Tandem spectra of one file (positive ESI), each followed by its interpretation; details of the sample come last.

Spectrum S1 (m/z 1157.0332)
575.5035 11
577.5181 5
601.5233 2
603.5350 8
855.7367 14 C54H97NO6+•
857.7579 14 C55H101O6+
859.7753 15 C55H103O6+
883.7733 14 C57H103O6+
1140.0243 9 C73H135O8+ loss of NH3
1157.0417 100 C73H138NO8+ precursor
Interpretation: The ion is C73H138NO8+. Class: Glycerolipids. (p = 0.97). RT = 11.3 min

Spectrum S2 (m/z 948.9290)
577.5214 6
605.5510 10
619.6025 16 C41H79O3+
621.6154 11
633.5793 8
647.6341 52 C43H83O3+
649.6483 95 C43H85O3+
675.6622 87
931.9045 19 C61H119O5+ loss of NH3
948.9332 100 C61H122NO5+ precursor
Interpretation: Ion formula probably C61H122NO5+. RT = 12.0 min

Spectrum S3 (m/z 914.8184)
591.5356 4 C38H71O4+
599.5031 13 C39H67O4+
601.5169 7
603.5342 3 C39H71O4+
615.5350 14 C40H71O4+
617.5502 27 C40H73O4+
619.5666 3 C40H75O4+
627.5353 4 C41H71O4+
897.7850 13
914.8166 100 C58H108NO6+ precursor
Interpretation: The ion is C58H108NO6+. Class: Glycerolipids. (p = 1.00). RT = 10.6 min

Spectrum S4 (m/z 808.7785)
184.0739 24 C9H12O4+•
509.4979 11
535.5080 100 C35H67O3+
537.5254 26 C35H69O3+
549.4915 12
551.5037 31 C35H67O4+
748.5624 50
749.5153 12
791.7480 16 C51H99O5+ loss of NH3
808.7738 60 C51H102NO5+ precursor
Interpretation: Ion C51H102NO5+, likely [M+NH4]+ of C51H98O5; structure open. Class: Glycerolipids. (p = 0.91). RT = 10.7 min

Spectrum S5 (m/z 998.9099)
599.5044 14 C39H67O4+
627.5344 1 C41H71O4+
675.6306 1 C44H83O4+
699.6293 4 C46H83O4+
701.6448 22 C46H85O4+
703.6609 3 C46H87O4+
913.8206 2 C59H109O6+ loss of C5H11N
940.8407 1 C60H110NO6+ loss of C4H10
981.8845 9 C64H117O6+ loss of NH3
998.9043 100 C64H120NO6+ precursor
Interpretation: Lipid: TG 61:4 (C64H116O6, [M+NH4]+). RT = 11.3 min

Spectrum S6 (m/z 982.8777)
597.4868 9 C39H65O4+
599.5040 2 C39H67O4+
625.5150 3
633.5778 3
661.6086 4
683.5980 3 C45H79O4+
685.6099 12
687.6279 10 C45H83O4+
965.8511 13 C63H113O6+ loss of NH3
982.8766 100 C63H116NO6+ precursor
Interpretation: [M+NH4]+ of TG 60:5, C63H112O6 (rule-based lipid annotation). RT = 11.0 min

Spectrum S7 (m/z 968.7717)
311.2381 2 C22H31O+
339.2908 5 C21H39O3+
623.5040 34 C41H67O4+
647.5035 6 C43H67O4+
649.5198 22 C43H69O4+
669.4892 5 C45H65O4+
951.7433 9 C63H99O6+ loss of NH3
968.7686 100 C63H102NO6+ precursor
Interpretation: Ion C63H102NO6+, likely [M+NH4]+ of C63H98O6; structure open. Class: Glycerolipids. (p = 0.97). RT = 9.9 min

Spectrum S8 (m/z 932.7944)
603.5356 20 C39H71O4+
613.4828 15
617.5123 11 C39H69O5+
631.4932 8 C39H67O6+
633.5089 7 C39H69O6+
879.7419 8 C57H99O6+ loss of 2 H2O + NH3
881.7618 21
897.7547 21 C57H101O7+ loss of H2O + NH3
914.7815 7 C57H104NO7+ loss of H2O
932.7957 100 C57H106NO8+ precursor
Interpretation: The ion is C57H106NO8+. Class: Glycerolipids. (p = 0.99). RT = 9.3 min

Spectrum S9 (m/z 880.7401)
547.4728 10 C35H63O4+
559.4742 3 C36H63O4+
561.4877 16 C36H65O4+
583.4724 7 C38H63O4+
595.4737 2 C39H63O4+
609.4880 3 C40H65O4+
621.4907 4 C41H65O4+
635.5026 4 C42H67O4+
863.7092 11
880.7388 100 C56H98NO6+ precursor
Interpretation: [M+NH4]+ of TG 53:7, C56H94O6 (rule-based lipid annotation). RT = 9.8 min

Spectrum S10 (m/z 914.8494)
565.5543 18 C37H73O3+
593.5847 17
599.5045 26
613.5588 9 C41H73O3+
615.5709 23 C41H75O3+
617.5866 100 C41H77O3+
619.5987 33
627.5280 7
641.5850 25 C43H77O3+
897.8252 58 C59H109O5+ loss of NH3
Interpretation: Ion C59H112NO5+, likely [M+NH4]+ of C59H108O5; structure open. (p = 0.92). RT = 11.1 min

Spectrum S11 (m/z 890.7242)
571.4716 20 C37H63O4+
575.5037 8 C37H67O4+
577.5203 12 C37H69O4+
591.4969 17 C37H67O5+
593.5135 13 C37H69O5+
595.4688 7
597.4834 5
617.5138 21 C39H69O5+
873.7433 14
890.7333 100 C57H96NO6+ precursor
Interpretation: Level 3: TG 54:9 | C57H92O6 | [M+NH4]+. Only the total of carbons and double bonds is known. RT = 9.5 min

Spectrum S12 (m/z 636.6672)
227.1992 4
268.2977 10
286.3120 5 C18H40NO+
311.2921 4
368.3892 9 C24H50NO+
601.5280 4
618.6557 16 C42H84NO+ loss of H2O
619.5427 5
619.6402 38 C42H83O2+ loss of NH3
636.6649 100 C42H86NO2+ precursor
Interpretation: The ion is C42H86NO2+. (p = 0.92). RT = 9.2 min.
Structure candidates for C42H85NO2 [M+H]+, most likely first: N-(1-hydroxyoctadecan-2-yl)tetracosanamide, CCCCCCCCCCCCCCCCCCCCCCCC(=O)NC(CO)CCCCCCCCCCCCCCCC: 0.15; N-[(2S,3R)-3-hydroxyoctadecan-2-yl]tetracosanamide, CCCCCCCCCCCCCCCCCCCCCCCC(=O)NC(C)C(O)CCCCCCCCCCCCCCC: 0.14; other: 0.71

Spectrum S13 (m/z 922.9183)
551.5057 5
577.5186 11
579.5363 8
593.5878 8 C39H77O3+
621.6175 27 C41H81O3+
649.6500 100 C43H85O3+
905.7568 5
905.8907 12 C59H117O5+ loss of NH3
922.9168 55 C59H120NO5+ precursor
Interpretation: Ion formula probably C59H120NO5+. RT = 12.1 min

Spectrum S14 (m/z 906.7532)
337.2743 1 C21H37O3+
561.4839 4
573.4852 15
585.4889 1 C38H65O4+
587.5048 3 C38H67O4+
609.4861 7 C40H65O4+
611.5015 1 C40H67O4+
635.5023 7 C42H67O4+
889.7255 12 C58H97O6+ loss of NH3
906.7532 100 C58H100NO6+ precursor
Interpretation: triacylglycerol; TG 55:8; C58H96O6; [M+NH4]+. Only the total of carbons and double bonds is known. RT = 9.8 min

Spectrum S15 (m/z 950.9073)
551.5035 12 C35H67O4+
565.5194 3 C36H69O4+
579.5345 13 C37H71O4+
649.6137 17 C42H81O4+
663.6308 3 C43H83O4+
677.6443 36 C44H85O4+
691.6658 2 C45H87O4+
705.6732 2 C46H89O4+
950.9106 100 C60H120NO6+ precursor
Interpretation: [M+NH4]+ of TG 57:0, C60H116O6 (rule-based lipid annotation). RT = 11.7 min

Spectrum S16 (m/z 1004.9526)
577.5192 7 C37H69O4+
591.5369 2 C38H71O4+
605.5511 11 C39H73O4+
675.6312 2 C44H83O4+
677.6466 2 C44H85O4+
703.6610 13 C46H87O4+
705.6765 22 C46H89O4+
717.6776 2 C47H89O4+
731.6914 10 C48H91O4+
1004.9572 100 C64H126NO6+ precursor
Interpretation: triacylglycerol; TG 61:1; C64H122O6; [M+NH4]+. RT = 12.0 min

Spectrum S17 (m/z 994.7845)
337.2749 1 C21H37O3+
647.5042 11 C43H67O4+
649.5184 30 C43H69O4+
697.5192 7 C47H69O4+
977.7618 8 C65H101O6+ loss of NH3
994.7863 100 C65H104NO6+ precursor
Interpretation: triacylglycerol; TG 62:13; C65H100O6; [M+NH4]+. RT = 9.9 min

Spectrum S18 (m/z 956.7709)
102.1286 100
103.1319 22
611.5001 52
623.5017 12 C41H67O4+
637.5181 20 C42H69O4+
669.4860 7 C45H65O4+
683.5054 12 C46H67O4+
939.7527 8
939.7874 5
952.7652 6
Interpretation: The ion is C62H102NO6+. Class: Glycerolipids. (p = 1.00). RT = 10.0 min

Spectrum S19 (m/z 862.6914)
549.4885 61 C35H65O4+
551.5024 14 C35H67O4+
563.4684 52 C35H63O5+
565.4830 55 C35H65O5+
575.5005 33
589.4834 100 C37H65O5+
591.4999 42 C37H67O5+
597.4928 24
617.5158 33 C39H69O5+
845.7224 73
Interpretation: The ion is C55H92NO6+. (p = 0.94). RT = 9.2 min

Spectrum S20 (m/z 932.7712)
587.5027 14 C38H67O4+
599.5018 10 C39H67O4+
613.5182 2 C40H69O4+
633.4857 3 C42H65O4+
635.5042 7 C42H67O4+
637.5189 3 C42H69O4+
647.5045 3 C43H67O4+
850.6985 4 C54H92NO6+ loss of C6H10
915.7368 10
932.7690 100 C60H102NO6+ precursor
Interpretation: The ion is C60H102NO6+. Class: Glycerolipids. (p = 0.98). RT = 9.9 min

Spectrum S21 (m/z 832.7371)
88.1127 22
184.0733 25 C9H12O4+•
559.4329 9
573.4872 62 C37H65O4+
575.5034 58 C37H67O4+
601.5187 100 C39H69O4+
603.5115 10
603.5370 12 C39H71O4+
649.5120 27
773.5096 28
Interpretation: The ion is C52H98NO6+. Class: Glycerolipids. (p = 0.99). RT = 9.3 min

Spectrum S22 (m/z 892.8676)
577.5170 17
591.5706 18
593.5875 89 C39H77O3+
605.5487 5
619.6028 100 C41H79O3+
621.6174 20 C41H81O3+
647.6414 5
875.8448 17 C57H111O5+ loss of NH3
892.8648 94 C57H114NO5+ precursor
Interpretation: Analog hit: TG O-50:1 | [M+NH4]+ | delta +56.0626 | +C4H8. Ion C57H114NO5+, neutral C57H110O5. Probably C4H8 more (longer chain); the site is not known. The scaffold is a hypothesis. RT = 11.5 min

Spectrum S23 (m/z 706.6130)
215.1768 4
303.2305 5
367.3375 13 C27H43+
369.3518 100 C27H45+
385.3453 8 C27H45O+
671.5753 8 C47H75O2+ loss of H2O + NH3
689.5888 8 C47H77O3+ loss of NH3
706.6179 46 C47H80NO3+ precursor
Interpretation: [M+NH4]+ of CE 20:4;O, C47H76O3. (p = 0.95). RT = 9.8 min

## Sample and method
Source: Mus musculus
Sample: genotype: db/db; enos background: +/+; material: plasma; health: diabetic
Data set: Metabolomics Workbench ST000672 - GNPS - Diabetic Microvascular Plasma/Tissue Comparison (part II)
